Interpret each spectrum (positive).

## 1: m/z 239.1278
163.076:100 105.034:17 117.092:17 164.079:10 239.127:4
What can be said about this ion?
Likely formula C13H18O4 ([M+H]+, ion C13H19O4+). (p = 1.00). Retention 4.1 min.
Peak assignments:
  m/z 239.127 C13H19O4+ precursor
  m/z 163.076 C10H11O2+
  m/z 117.092 C6H13O2+
  m/z 105.034 C7H5O+
Ranked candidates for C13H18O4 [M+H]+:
  1-(2-hydroxypropoxy)propan-2-yl benzoate, CC(O)COCC(C)OC(=O)c1ccccc1 30%
  3-(3-hydroxypropoxy)propyl benzoate, O=C(OCCCOCCCO)c1ccccc1 12%
  2-(2-hydroxypropoxy)propyl benzoate, CC(O)COC(C)COC(=O)c1ccccc1 6%
  1-(1-hydroxypropan-2-yloxy)propan-2-yl benzoate, CC(CO)OCC(C)OC(=O)c1ccccc1 6%
  2-(1-hydroxypropan-2-yloxy)propyl benzoate, CC(CO)OC(C)COC(=O)c1ccccc1 3%
  something else 43%

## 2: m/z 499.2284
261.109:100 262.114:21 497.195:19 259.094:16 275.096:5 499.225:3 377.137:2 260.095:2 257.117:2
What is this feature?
Ion formula C26H36NaO8+; adduct and structure open. (p = 0.94). Retention 4.2 min.
Peak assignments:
  m/z 499.225 C26H36NaO8+ precursor
  m/z 261.109 C13H18NaO4+

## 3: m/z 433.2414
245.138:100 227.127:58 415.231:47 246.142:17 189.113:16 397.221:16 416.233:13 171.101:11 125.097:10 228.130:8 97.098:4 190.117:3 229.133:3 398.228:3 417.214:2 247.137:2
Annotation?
Best ion formula, uncertain: C21H37O9+. Retention 4.2 min.
Peak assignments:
  m/z 415.231 C21H35O8+
  m/z 397.221 C21H33O7+
  m/z 245.138 C12H21O5+
  m/z 227.127 C12H19O4+
  m/z 189.113 C9H17O4+
  m/z 171.101 C9H15O3+
  m/z 125.097 C8H13O+

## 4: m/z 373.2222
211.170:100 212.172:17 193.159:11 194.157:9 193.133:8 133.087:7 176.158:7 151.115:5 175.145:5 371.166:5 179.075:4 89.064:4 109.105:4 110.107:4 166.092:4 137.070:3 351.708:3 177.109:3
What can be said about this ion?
Likely formula C19H32O7 ([M+H]+, ion C19H33O7+). (p = 0.94). Retention 3.1 min.
Peak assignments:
  m/z 211.170 C13H23O2+
  m/z 193.159 C13H21O+
  m/z 133.087 C6H13O3+

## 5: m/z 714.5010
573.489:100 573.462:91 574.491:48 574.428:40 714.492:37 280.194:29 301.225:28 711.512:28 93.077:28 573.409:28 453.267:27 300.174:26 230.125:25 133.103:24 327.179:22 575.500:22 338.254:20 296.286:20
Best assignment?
Level 3: PE 34:3 | C39H72NO8P | [M+H]+. Only the total of carbons and double bonds is known. Retention 9.7 min.
Peak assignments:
  m/z 573.489 C37H65O4+
  m/z 573.462 C33H66O5P+
  m/z 133.103 C10H13+

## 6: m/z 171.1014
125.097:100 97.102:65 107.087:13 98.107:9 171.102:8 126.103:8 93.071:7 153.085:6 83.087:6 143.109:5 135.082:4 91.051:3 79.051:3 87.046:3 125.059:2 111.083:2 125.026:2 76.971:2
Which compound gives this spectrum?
Ion formula C9H15O3+; adduct and structure open. (p = 0.98). Retention 3.1 min.
Peak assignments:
  m/z 171.102 C9H15O3+ precursor
  m/z 125.097 C8H13O+
  m/z 107.087 C8H11+
  m/z 97.102 C7H13+
  m/z 93.071 C7H9+
  m/z 83.087 C6H11+

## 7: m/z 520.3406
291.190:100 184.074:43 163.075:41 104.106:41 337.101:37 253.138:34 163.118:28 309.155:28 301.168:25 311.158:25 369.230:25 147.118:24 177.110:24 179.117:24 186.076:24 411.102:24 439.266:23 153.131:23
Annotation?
Fragments are those of a lysophosphatidylcholine. Mass fits LPC 18:2, C26H50NO7P, as [M+H]+. Retention 5.6 min.
Peak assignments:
  m/z 186.076 C8H12NO4+
  m/z 163.075 C10H11O2+
  m/z 147.118 C11H15+
  m/z 104.106 C5H14NO+

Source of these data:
Sample origin: Homo sapiens
Instrument: maXis
Extract: 80% methanol
Clinical group: deceased
Material: skin swab
Method: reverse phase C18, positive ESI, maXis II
Treatment: decomposition of donor body outdoors
Title: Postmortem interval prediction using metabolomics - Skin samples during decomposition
